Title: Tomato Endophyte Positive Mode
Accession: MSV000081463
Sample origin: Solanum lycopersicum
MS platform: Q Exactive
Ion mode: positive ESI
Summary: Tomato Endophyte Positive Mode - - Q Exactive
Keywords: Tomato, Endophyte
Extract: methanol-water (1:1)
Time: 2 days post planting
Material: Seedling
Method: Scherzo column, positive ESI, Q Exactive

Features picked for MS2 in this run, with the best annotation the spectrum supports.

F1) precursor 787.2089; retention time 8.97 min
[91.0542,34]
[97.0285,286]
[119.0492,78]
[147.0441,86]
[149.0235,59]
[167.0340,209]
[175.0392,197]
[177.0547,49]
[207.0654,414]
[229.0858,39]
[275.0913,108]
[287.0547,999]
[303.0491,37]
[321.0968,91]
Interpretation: Composition C37H39O19+; not identified further. Class: Flavonoids. Confidence 0.98.
Peak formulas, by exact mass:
97.0285 = C5H5O2+
119.0492 = C8H7O+
147.0441 = C9H7O2+
149.0235 = C8H5O3+
167.0340 = C8H7O4+
175.0392 = C10H7O3+
177.0547 = C10H9O3+
207.0654 = C11H11O4+
275.0913 = C15H15O5+
287.0547 = C15H11O6+
321.0968 = C16H17O7+

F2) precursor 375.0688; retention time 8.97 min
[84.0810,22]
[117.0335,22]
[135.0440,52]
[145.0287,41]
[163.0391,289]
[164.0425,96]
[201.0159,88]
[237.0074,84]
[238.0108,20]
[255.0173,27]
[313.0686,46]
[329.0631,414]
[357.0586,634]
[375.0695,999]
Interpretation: Ion C16H16NaO9+, likely [M+Na]+ of C16H16O9; structure open. Confidence 0.99.
Peak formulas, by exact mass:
135.0440 = C8H7O2+
145.0287 = C9H5O2+
163.0391 = C9H7O3+
201.0159 = C9H6NaO4+
313.0686 = C15H14NaO6+ (CH2O3 lost)
329.0631 = C15H14NaO7+ (CH2O2 lost)
357.0586 = C16H14NaO8+ (H2O lost)
375.0695 = C16H16NaO9+ (precursor)

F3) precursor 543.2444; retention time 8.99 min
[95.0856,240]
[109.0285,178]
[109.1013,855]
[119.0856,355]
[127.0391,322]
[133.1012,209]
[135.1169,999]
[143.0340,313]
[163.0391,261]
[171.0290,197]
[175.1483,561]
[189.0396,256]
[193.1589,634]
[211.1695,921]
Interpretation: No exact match. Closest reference: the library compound, CC1=CC(=O)CC(C)(C)C1CCC(C)OC1OC(COC(=O)c2cc(O)c(O)c(O)c2)C(O)C(O)C1O ([M+H]+ 525.2330), shifted by +18.0106 (+H2O). Ion formula C26H39O12+. Most simply water added: a hydrated form, or a less dehydrated ion of the same compound, position undetermined. The formula is firmer than the structure.
Peak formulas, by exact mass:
95.0856 = C7H11+
109.0285 = C6H5O2+
109.1013 = C8H13+
119.0856 = C9H11+
127.0391 = C6H7O3+
133.1012 = C10H13+
135.1169 = C10H15+
143.0340 = C6H7O4+
171.0290 = C7H7O5+
175.1483 = C13H19+
189.0396 = C7H9O6+
193.1589 = C13H21O+
211.1695 = C13H23O2+

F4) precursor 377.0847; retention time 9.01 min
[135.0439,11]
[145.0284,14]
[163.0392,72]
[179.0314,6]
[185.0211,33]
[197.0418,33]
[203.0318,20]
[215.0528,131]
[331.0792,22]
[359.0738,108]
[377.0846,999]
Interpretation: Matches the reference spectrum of Chlorogenic Acid. Formula C16H18O9, ion [M+Na]+, structure O=C(C=Cc1ccc(O)c(O)c1)OC1CC(O)(C(=O)O)CC(O)C1O.
Peak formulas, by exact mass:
163.0392 = C9H7O3+ caffeoyl acylium
185.0211 = C9H6NaO3+
197.0418 = C7H10NaO5+
215.0528 = C7H12NaO6+
359.0738 = C16H16NaO8+ (H2O lost)
377.0846 = C16H18NaO9+ (precursor)

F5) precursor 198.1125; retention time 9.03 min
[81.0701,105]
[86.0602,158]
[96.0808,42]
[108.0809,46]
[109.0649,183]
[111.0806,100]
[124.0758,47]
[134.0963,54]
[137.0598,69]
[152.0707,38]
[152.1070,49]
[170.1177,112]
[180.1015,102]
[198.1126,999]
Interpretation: Composition C10H16NO3+; not identified further. Confidence 0.99.
Peak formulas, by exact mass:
81.0701 = C6H9+
86.0602 = C4H8NO+
96.0808 = C6H10N+
108.0809 = C7H10N+ (C3H6O3 lost)
109.0649 = C7H9O+ (C3H7NO2 lost)
111.0806 = C7H11O+ (C3H5NO2 lost)
124.0758 = C7H10NO+ (C3H6O2 lost)
134.0963 = C9H12N+ (CH2O2 + H2O lost)
137.0598 = C8H9O2+ (C2H7NO lost)
152.0707 = C8H10NO2+ (C2H6O lost)
152.1070 = C9H14NO+ (CH2O2 lost)
170.1177 = C9H16NO2+ (CO lost)
180.1015 = C10H14NO2+ (H2O lost)
198.1126 = C10H16NO3+ (precursor)

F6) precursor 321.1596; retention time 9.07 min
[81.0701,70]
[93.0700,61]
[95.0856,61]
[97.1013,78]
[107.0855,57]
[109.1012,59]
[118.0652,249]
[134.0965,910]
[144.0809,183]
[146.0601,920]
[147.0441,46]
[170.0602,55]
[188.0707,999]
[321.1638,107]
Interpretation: Composition C20H21N2O2+; not identified further. Confidence 0.99.
Peak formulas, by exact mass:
81.0701 = C6H9+
93.0700 = C7H9+
95.0856 = C7H11+
97.1013 = C7H13+
107.0855 = C8H11+
109.1012 = C8H13+
118.0652 = C8H8N+
134.0965 = C9H12N+
144.0809 = C10H10N+
146.0601 = C9H8NO+
147.0441 = C9H7O2+
170.0602 = C11H8NO+
188.0707 = C11H10NO2+

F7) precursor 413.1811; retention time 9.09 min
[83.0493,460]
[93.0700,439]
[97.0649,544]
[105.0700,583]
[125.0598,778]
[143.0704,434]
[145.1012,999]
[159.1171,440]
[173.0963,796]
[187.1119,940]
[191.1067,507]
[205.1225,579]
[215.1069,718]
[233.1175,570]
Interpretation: Composition C20H29O9+; not identified further. Confidence 1.00.
Peak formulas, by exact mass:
83.0493 = C5H7O+
93.0700 = C7H9+
97.0649 = C6H9O+
105.0700 = C8H9+
125.0598 = C7H9O2+
143.0704 = C7H11O3+
145.1012 = C11H13+
159.1171 = C12H15+
173.0963 = C12H13O+
187.1119 = C13H15O+
191.1067 = C12H15O2+
205.1225 = C13H17O2+
215.1069 = C14H15O2+
233.1175 = C14H17O3+

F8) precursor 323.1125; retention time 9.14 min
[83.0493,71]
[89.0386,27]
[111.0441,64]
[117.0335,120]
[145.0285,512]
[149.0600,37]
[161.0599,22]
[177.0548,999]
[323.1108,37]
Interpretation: Composition C16H19O7+; not identified further. Class: Cinnamic acids and derivatives. Confidence 1.00.
Peak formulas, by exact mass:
83.0493 = C5H7O+
111.0441 = C6H7O2+
117.0335 = C8H5O+
145.0285 = C9H5O2+
177.0548 = C10H9O3+
323.1108 = C16H19O7+ (precursor)

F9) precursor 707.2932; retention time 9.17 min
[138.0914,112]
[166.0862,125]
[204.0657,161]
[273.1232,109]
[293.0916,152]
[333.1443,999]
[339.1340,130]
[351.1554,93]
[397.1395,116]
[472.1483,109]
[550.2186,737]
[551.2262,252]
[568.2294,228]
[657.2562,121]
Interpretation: Ion C36H43N4O11+, likely [M+H]+ of C36H42N4O11; structure open. Confidence 0.93.
Peak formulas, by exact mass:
138.0914 = C8H12NO+
166.0862 = C9H12NO2+
204.0657 = C11H10NO3+
273.1232 = C15H17N2O3+
293.0916 = C17H13N2O3+
333.1443 = C17H21N2O5+
339.1340 = C19H19N2O4+
351.1554 = C17H23N2O6+
397.1395 = C21H21N2O6+
550.2186 = C29H32N3O8+
568.2294 = C29H34N3O9+
657.2562 = C35H37N4O9+ (CH6O2 lost)

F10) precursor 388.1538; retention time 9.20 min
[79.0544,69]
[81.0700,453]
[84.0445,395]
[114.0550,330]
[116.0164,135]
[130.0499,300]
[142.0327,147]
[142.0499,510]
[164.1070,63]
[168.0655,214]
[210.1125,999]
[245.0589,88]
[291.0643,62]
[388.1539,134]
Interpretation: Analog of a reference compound (CCC=CCCCNC(CCC(=O)NC(CS)C(=O)NCC(=O)O)C(=O)O); mass difference -16.0313, -CH4. Formula C16H25N3O6S, [M+H]+. Treat the relationship as a lead only.
Peak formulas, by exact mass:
81.0700 = C6H9+
84.0445 = C4H6NO+
114.0550 = C5H8NO2+
116.0164 = C4H6NOS+
130.0499 = C5H8NO3+
142.0327 = C6H8NOS+
142.0499 = C6H8NO3+
164.1070 = C10H14NO+
210.1125 = C11H16NO3+
245.0589 = C9H13N2O4S+
291.0643 = C10H15N2O6S+ (C6H11N lost)
388.1539 = C16H26N3O6S+ (precursor)

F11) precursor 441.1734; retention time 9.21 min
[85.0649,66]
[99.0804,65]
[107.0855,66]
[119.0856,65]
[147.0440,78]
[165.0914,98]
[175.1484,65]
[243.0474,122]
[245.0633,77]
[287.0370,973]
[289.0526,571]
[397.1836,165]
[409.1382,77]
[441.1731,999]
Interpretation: Ion C19H30NaO10+, likely [M+Na]+ of C19H30O10; structure open. Confidence 0.96.
Peak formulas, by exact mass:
85.0649 = C5H9O+
99.0804 = C6H11O+
107.0855 = C8H11+
119.0856 = C9H11+
147.0440 = C9H7O2+
165.0914 = C10H13O2+
175.1484 = C13H19+
243.0474 = C8H12NaO7+
245.0633 = C8H14NaO7+
287.0370 = C9H12NaO9+
289.0526 = C9H14NaO9+
397.1836 = C18H30NaO8+ (CO2 lost)
441.1731 = C19H30NaO10+ (precursor)

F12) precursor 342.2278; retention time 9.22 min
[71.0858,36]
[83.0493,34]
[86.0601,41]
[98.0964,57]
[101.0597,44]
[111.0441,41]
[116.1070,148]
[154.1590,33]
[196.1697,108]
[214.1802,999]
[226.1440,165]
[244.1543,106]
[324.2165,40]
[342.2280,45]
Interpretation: Tentative composition C18H32NO5+. Confidence 0.81.
Peak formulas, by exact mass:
86.0601 = C4H8NO+
98.0964 = C6H12N+
101.0597 = C5H9O2+
111.0441 = C6H7O2+
116.1070 = C6H14NO+
196.1697 = C12H22NO+
214.1802 = C12H24NO2+
226.1440 = C12H20NO3+
244.1543 = C12H22NO4+ (C6H10O lost)
342.2280 = C18H32NO5+ (precursor)

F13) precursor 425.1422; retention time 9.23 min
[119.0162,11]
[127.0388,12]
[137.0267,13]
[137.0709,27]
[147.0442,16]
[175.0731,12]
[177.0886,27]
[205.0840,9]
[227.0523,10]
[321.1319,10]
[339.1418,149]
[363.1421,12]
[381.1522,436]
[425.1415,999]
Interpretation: Ion C18H26NaO10+, likely [M+Na]+ of C18H26O10; structure open. Confidence 0.96.
Peak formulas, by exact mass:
177.0886 = C9H14NaO2+
339.1418 = C15H24NaO7+ (C3H2O3 lost)
381.1522 = C17H26NaO8+ (CO2 lost)
425.1415 = C18H26NaO10+ (precursor)

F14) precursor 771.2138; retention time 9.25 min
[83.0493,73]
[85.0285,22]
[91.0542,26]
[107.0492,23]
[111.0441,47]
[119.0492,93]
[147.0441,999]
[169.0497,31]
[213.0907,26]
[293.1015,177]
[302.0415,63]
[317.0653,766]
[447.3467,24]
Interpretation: Composition C37H39O18+; not identified further. Confidence 0.96.
Peak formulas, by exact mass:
83.0493 = C5H7O+
111.0441 = C6H7O2+
119.0492 = C8H7O+
147.0441 = C9H7O2+
293.1015 = C15H17O6+
317.0653 = C16H13O7+

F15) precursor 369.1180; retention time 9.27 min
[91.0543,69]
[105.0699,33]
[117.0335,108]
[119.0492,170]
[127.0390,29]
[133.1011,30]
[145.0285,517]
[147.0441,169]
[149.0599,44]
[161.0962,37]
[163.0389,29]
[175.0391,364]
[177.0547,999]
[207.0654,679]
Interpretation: Composition C17H21O9+; not identified further. Confidence 1.00.
Peak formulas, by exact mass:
91.0543 = C7H7+
117.0335 = C8H5O+
119.0492 = C8H7O+
145.0285 = C9H5O2+
147.0441 = C9H7O2+
149.0599 = C9H9O2+
175.0391 = C10H7O3+
177.0547 = C10H9O3+
207.0654 = C11H11O4+

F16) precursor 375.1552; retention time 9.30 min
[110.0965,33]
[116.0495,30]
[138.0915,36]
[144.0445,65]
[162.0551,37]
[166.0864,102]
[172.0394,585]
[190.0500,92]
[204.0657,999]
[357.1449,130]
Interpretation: Ion C19H23N2O6+, likely [M+H]+ of C19H22N2O6; structure open. Confidence 0.86.
Peak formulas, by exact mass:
144.0445 = C9H6NO+
166.0864 = C9H12NO2+
172.0394 = C10H6NO2+
190.0500 = C10H8NO3+
204.0657 = C11H10NO3+
357.1449 = C19H21N2O5+ (H2O lost)

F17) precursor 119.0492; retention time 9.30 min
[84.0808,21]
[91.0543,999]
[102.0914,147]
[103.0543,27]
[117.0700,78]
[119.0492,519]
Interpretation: Composition C8H7O+; not identified further. Confidence 1.00.
Peak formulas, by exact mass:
91.0543 = C7H7+ (CO lost)
119.0492 = C8H7O+ (precursor)
Possible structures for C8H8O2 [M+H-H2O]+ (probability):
13% Phenylacetic acid, O=C(O)Cc1ccccc1
87% something else

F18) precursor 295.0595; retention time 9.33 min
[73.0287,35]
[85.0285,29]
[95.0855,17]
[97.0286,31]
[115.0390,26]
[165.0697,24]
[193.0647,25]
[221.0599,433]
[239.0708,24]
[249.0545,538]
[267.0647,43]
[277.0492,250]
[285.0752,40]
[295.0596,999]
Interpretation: Composition C17H11O5+; not identified further. Confidence 0.97.
Peak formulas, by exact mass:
97.0286 = C5H5O2+
165.0697 = C13H9+
193.0647 = C14H9O+
221.0599 = C15H9O2+ (C2H2O3 lost)
239.0708 = C15H11O3+ (C2O2 lost)
249.0545 = C16H9O3+ (CH2O2 lost)
267.0647 = C16H11O4+ (CO lost)
277.0492 = C17H9O4+ (H2O lost)
295.0596 = C17H11O5+ (precursor)
Possible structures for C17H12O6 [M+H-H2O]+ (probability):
6% O=C(O)C=Cc1cc(O)c2c(c1)C=Cc1cc(O)c(O)cc1O2
5% O=C(O)c1cc(-c2ccc(O)c(O)c2)c2cc(O)c(O)cc2c1
89% something else

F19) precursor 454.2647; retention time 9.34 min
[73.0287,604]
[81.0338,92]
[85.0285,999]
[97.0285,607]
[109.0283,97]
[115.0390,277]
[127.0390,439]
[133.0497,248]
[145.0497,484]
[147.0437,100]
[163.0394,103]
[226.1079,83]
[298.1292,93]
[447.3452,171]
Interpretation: Composition C20H40NO10+; not identified further. Class: Fatty Acyls. Confidence 1.00.
Peak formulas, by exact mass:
73.0287 = C3H5O2+
81.0338 = C5H5O+
85.0285 = C4H5O2+
97.0285 = C5H5O2+
109.0283 = C6H5O2+
115.0390 = C5H7O3+
127.0390 = C6H7O3+
133.0497 = C5H9O4+
145.0497 = C6H9O4+
147.0437 = C9H7O2+
163.0394 = C9H7O3+
226.1079 = C11H16NO4+

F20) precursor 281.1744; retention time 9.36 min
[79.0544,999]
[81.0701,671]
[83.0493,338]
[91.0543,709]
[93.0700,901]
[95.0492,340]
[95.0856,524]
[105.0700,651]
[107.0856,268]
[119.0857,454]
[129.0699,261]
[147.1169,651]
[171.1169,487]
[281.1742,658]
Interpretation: Composition C16H25O4+; not identified further. Confidence 1.00.
Peak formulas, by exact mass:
79.0544 = C6H7+
81.0701 = C6H9+
83.0493 = C5H7O+
91.0543 = C7H7+
93.0700 = C7H9+
95.0492 = C6H7O+
95.0856 = C7H11+
105.0700 = C8H9+
107.0856 = C8H11+
119.0857 = C9H11+
129.0699 = C10H9+
147.1169 = C11H15+
171.1169 = C13H15+
281.1742 = C16H25O4+ (precursor)
